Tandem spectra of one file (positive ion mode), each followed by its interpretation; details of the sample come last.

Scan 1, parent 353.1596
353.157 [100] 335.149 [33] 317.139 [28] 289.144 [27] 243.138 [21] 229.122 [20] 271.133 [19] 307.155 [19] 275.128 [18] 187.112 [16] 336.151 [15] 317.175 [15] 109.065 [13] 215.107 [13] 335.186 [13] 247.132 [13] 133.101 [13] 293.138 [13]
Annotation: No annotation. Elutes at 6.1 min.

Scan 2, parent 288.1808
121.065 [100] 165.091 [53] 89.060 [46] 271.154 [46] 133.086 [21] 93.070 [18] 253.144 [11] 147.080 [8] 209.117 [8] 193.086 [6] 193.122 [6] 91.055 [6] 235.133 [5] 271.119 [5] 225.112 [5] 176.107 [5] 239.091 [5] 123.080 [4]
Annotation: Ion formula C14H26NO5+; adduct and structure open. (p = 1.00). Elutes at 6.2 min.
Fragment ions: 271.154 = C14H23O5+ (NH3 lost); 253.144 = C14H21O4+ (H2O + NH3 lost); 235.133 = C14H19O3+ (2 H2O + NH3 lost); 225.112 = C12H17O4+ (C2H9NO lost); 209.117 = C12H17O3+ (C2H9NO2 lost); 193.122 = C12H17O2+ (C2H9NO3 lost); 193.086 = C11H13O3+ (C3H13NO2 lost); 176.107 = C11H14NO+; 147.080 = C10H11O+; 133.086 = C6H13O3+; 121.065 = C8H9O+; 93.070 = C7H9+; 91.055 = C7H7+; 89.060 = C4H9O2+

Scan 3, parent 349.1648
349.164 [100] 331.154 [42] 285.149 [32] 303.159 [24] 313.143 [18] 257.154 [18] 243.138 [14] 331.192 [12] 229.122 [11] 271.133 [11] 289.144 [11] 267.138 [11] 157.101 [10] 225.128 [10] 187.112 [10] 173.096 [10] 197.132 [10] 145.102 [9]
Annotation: Ion formula C19H25O6+; adduct and structure open. (p = 1.00). Elutes at 6.1 min.
Fragment ions: 349.164 = precursor; 331.154 = C19H23O5+ (H2O lost); 313.143 = C19H21O4+ (2 H2O lost); 303.159 = C18H23O4+ (CH2O2 lost); 289.144 = C17H21O4+ (C2H4O2 lost); 285.149 = C18H21O3+ (CH2O2 + H2O lost); 271.133 = C17H19O3+ (C2H6O3 lost); 267.138 = C18H19O2+ (CH6O4 lost); 257.154 = C17H21O2+ (C2H4O4 lost); 243.138 = C16H19O2+; 229.122 = C15H17O2+; 225.128 = C16H17O+; 197.132 = C15H17+; 187.112 = C13H15O+; 173.096 = C12H13O+; 157.101 = C12H13+; 145.102 = C11H13+

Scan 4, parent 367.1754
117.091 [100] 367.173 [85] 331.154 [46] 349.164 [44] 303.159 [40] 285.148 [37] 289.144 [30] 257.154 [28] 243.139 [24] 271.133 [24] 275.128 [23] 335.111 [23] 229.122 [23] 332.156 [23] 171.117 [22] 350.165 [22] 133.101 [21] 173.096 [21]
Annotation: Unknown. Elutes at 6.3 min.

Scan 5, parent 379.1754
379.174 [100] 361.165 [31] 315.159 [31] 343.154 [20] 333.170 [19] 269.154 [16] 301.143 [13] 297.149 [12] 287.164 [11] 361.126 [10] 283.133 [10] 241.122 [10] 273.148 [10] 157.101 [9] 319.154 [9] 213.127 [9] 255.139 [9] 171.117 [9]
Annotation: Ion C20H27O7+, likely [M+H]+ of C20H26O7; structure open. (p = 0.92). Elutes at 6.1 min.
Fragment ions: 379.174 = precursor; 361.165 = C20H25O6+ (H2O lost); 343.154 = C20H23O5+ (2 H2O lost); 333.170 = C19H25O5+ (CH2O2 lost); 319.154 = C18H23O5+ (C2H4O2 lost); 315.159 = C19H23O4+ (CH2O2 + H2O lost); 301.143 = C18H21O4+ (C2H6O3 lost); 297.149 = C19H21O3+ (CH6O4 lost); 287.164 = C18H23O3+ (C2H4O4 lost); 283.133 = C18H19O3+ (C2H8O4 lost); 273.148 = C17H21O3+; 269.154 = C18H21O2+; 241.122 = C16H17O2+; 213.127 = C15H17O+; 171.117 = C13H15+; 157.101 = C12H13+

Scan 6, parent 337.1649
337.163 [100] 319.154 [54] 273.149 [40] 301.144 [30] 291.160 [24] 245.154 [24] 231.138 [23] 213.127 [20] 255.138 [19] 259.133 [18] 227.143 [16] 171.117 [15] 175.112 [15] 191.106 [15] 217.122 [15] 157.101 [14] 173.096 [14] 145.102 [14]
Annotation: Ion C18H25O6+, likely [M+H]+ of C18H24O6; structure open. (p = 0.97). Elutes at 6.2 min.
Fragment ions: 337.163 = precursor; 319.154 = C18H23O5+ (H2O lost); 301.144 = C18H21O4+ (2 H2O lost); 291.160 = C17H23O4+ (CH2O2 lost); 273.149 = C17H21O3+ (CH2O2 + H2O lost); 259.133 = C16H19O3+ (C2H6O3 lost); 255.138 = C17H19O2+ (CH6O4 lost); 245.154 = C16H21O2+ (C2H4O4 lost); 231.138 = C15H19O2+; 227.143 = C16H19O+; 217.122 = C14H17O2+; 213.127 = C15H17O+; 191.106 = C12H15O2+; 175.112 = C12H15O+; 173.096 = C12H13O+; 171.117 = C13H15+; 157.101 = C12H13+; 145.102 = C11H13+

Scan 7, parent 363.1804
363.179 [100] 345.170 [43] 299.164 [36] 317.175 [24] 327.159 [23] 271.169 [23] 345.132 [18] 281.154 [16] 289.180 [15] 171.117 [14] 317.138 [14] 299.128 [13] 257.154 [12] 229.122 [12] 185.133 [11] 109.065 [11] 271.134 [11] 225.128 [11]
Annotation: Ion C20H27O6+, likely [M+H]+ of C20H26O6; structure open. (p = 0.89). Elutes at 6.3 min.
Fragment ions: 363.179 = precursor; 345.170 = C20H25O5+ (H2O lost); 327.159 = C20H23O4+ (2 H2O lost); 317.175 = C19H25O4+ (CH2O2 lost); 317.138 = C18H21O5+ (C2H6O lost); 299.164 = C19H23O3+ (CH2O2 + H2O lost); 299.128 = C18H19O4+ (C2H8O2 lost); 289.180 = C18H25O3+ (C2H2O3 lost); 281.154 = C19H21O2+ (CH6O4 lost); 271.169 = C18H23O2+ (C2H4O4 lost); 257.154 = C17H21O2+; 229.122 = C15H17O2+; 225.128 = C16H17O+; 185.133 = C14H17+; 171.117 = C13H15+; 109.065 = C7H9O+

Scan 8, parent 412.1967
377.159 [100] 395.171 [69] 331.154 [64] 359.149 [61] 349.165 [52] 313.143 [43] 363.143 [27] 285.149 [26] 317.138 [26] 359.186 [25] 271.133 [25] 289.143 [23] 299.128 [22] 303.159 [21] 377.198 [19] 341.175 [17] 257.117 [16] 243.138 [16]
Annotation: Ion C20H30NO8+, likely [M+NH4]+ of C20H26O8; structure open. (p = 0.98). Elutes at 6.1 min.
Fragment ions: 395.171 = C20H27O8+ (NH3 lost); 377.159 = C20H25O7+ (H2O + NH3 lost); 363.143 = C19H23O7+ (CH7NO lost); 359.149 = C20H23O6+ (2 H2O + NH3 lost); 349.165 = C19H25O6+ (CH5NO2 lost); 331.154 = C19H23O5+ (CH7NO3 lost); 317.138 = C18H21O5+ (C2H9NO3 lost); 313.143 = C19H21O4+ (CH9NO4 lost); 303.159 = C18H23O4+; 299.128 = C18H19O4+; 289.143 = C17H21O4+; 285.149 = C18H21O3+; 271.133 = C17H19O3+; 243.138 = C16H19O2+

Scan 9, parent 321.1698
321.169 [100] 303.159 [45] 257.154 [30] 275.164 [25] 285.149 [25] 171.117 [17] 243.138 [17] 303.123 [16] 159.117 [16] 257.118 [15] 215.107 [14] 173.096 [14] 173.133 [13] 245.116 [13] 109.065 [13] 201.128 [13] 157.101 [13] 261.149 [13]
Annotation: Ion C18H25O5+, likely [M+H]+ of C18H24O5; structure open. (p = 0.88). Elutes at 6.2 min.
Fragment ions: 321.169 = precursor; 303.159 = C18H23O4+ (H2O lost); 285.149 = C18H21O3+ (2 H2O lost); 275.164 = C17H23O3+ (CH2O2 lost); 261.149 = C16H21O3+ (C2H4O2 lost); 257.154 = C17H21O2+ (CH2O2 + H2O lost); 257.118 = C16H17O3+ (C2H8O2 lost); 243.138 = C16H19O2+ (C2H6O3 lost); 215.107 = C14H15O2+; 201.128 = C14H17O+; 173.133 = C13H17+; 173.096 = C12H13O+; 171.117 = C13H15+; 159.117 = C12H15+; 157.101 = C12H13+; 109.065 = C7H9O+

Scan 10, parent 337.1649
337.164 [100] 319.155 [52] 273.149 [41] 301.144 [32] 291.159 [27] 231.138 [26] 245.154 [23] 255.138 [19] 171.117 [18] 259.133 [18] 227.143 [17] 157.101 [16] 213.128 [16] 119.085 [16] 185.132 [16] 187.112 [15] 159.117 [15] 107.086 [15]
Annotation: Ion formula C18H25O6+; adduct and structure open. (p = 1.00). Elutes at 6.1 min.
Fragment ions: 337.164 = precursor; 319.155 = C18H23O5+ (H2O lost); 301.144 = C18H21O4+ (2 H2O lost); 291.159 = C17H23O4+ (CH2O2 lost); 273.149 = C17H21O3+ (CH2O2 + H2O lost); 259.133 = C16H19O3+ (C2H6O3 lost); 255.138 = C17H19O2+ (CH6O4 lost); 245.154 = C16H21O2+ (C2H4O4 lost); 231.138 = C15H19O2+; 227.143 = C16H19O+; 213.128 = C15H17O+; 187.112 = C13H15O+; 185.132 = C14H17+; 171.117 = C13H15+; 159.117 = C12H15+; 157.101 = C12H13+; 119.085 = C9H11+; 107.086 = C8H11+

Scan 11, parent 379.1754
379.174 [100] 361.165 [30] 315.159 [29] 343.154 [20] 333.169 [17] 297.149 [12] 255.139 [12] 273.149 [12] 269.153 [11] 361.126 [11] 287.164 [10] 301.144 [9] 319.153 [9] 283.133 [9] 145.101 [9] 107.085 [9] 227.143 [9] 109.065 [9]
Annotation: Ion C20H27O7+, likely [M+H]+ of C20H26O7; structure open. (p = 0.91). Elutes at 6.3 min.
Fragment ions: 379.174 = precursor; 361.165 = C20H25O6+ (H2O lost); 343.154 = C20H23O5+ (2 H2O lost); 333.169 = C19H25O5+ (CH2O2 lost); 319.153 = C18H23O5+ (C2H4O2 lost); 315.159 = C19H23O4+ (CH2O2 + H2O lost); 301.144 = C18H21O4+ (C2H6O3 lost); 297.149 = C19H21O3+ (CH6O4 lost); 287.164 = C18H23O3+ (C2H4O4 lost); 283.133 = C18H19O3+ (C2H8O4 lost); 273.149 = C17H21O3+; 269.153 = C18H21O2+; 255.139 = C17H19O2+; 227.143 = C16H19O+; 145.101 = C11H13+; 109.065 = C7H9O+; 107.085 = C8H11+

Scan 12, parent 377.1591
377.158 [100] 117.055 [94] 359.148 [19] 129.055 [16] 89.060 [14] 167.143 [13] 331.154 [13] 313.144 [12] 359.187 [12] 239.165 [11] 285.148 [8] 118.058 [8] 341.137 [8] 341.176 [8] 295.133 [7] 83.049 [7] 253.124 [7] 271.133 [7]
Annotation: Ion formula C20H25O7+; adduct and structure open. (p = 0.99). Elutes at 6.2 min.
Fragment ions: 377.158 = precursor; 359.148 = C20H23O6+ (H2O lost); 331.154 = C19H23O5+ (CH2O2 lost); 313.144 = C19H21O4+ (CH2O2 + H2O lost); 295.133 = C19H19O3+ (CH6O4 lost); 285.148 = C18H21O3+ (C2H4O4 lost); 271.133 = C17H19O3+; 167.143 = C11H19O+; 129.055 = C6H9O3+; 117.055 = C5H9O3+; 89.060 = C4H9O2+; 83.049 = C5H7O+

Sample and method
Source given for the study: environmental samples
Instrument: Q Exactive
Sample metadata: extract: PPL solid-phase extraction, methanol eluate; material: seawater dissolved organic matter extract; setting: dark incubation experiment
Dataset: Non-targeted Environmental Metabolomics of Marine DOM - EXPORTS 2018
